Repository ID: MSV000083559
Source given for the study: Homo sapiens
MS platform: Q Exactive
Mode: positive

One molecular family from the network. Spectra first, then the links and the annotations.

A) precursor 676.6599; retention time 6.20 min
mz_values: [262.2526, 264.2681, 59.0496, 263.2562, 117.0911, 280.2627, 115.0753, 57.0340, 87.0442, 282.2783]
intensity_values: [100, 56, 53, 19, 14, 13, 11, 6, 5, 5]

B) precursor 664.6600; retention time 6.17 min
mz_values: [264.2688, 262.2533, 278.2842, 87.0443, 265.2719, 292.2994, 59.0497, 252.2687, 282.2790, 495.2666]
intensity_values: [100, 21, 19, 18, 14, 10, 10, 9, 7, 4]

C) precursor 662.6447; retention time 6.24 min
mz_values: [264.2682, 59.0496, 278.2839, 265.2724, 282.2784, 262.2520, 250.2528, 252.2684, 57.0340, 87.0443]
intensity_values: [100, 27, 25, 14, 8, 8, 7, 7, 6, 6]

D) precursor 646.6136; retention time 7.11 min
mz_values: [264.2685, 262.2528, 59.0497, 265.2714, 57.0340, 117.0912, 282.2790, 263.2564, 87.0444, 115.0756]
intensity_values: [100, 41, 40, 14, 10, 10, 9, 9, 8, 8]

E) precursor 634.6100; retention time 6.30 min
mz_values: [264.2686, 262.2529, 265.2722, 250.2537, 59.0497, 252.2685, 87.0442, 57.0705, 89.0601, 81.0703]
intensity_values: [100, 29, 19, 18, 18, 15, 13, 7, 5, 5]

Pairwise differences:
C - D: 16.0310 (+CH4)
C - E: 28.0347 (+C2H4)
B - C: 2.0153 (+H2)
A - D: 30.0462 (+C2H6)

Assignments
C: Level 3: Cer 18:1;O2/25:1 | C43H83NO3 | [M+H]+.
D: Level 3: Cer 42:3;O2 | C42H79NO3 | [M+H]+. Sum composition; the individual chains are not resolved.
E: Lipid: Cer 18:1;O2/23:1 (C41H79NO3, [M+H]+).
B: Head-group and chain ions give ceramide: Cer 18:1;O2/25:0, C43H85NO3, [M+H]+.
A: Cer 44:2;O2, C44H85NO3, [M+H]+; ceramide by its class-specific fragments. Sum composition; the individual chains are not resolved.
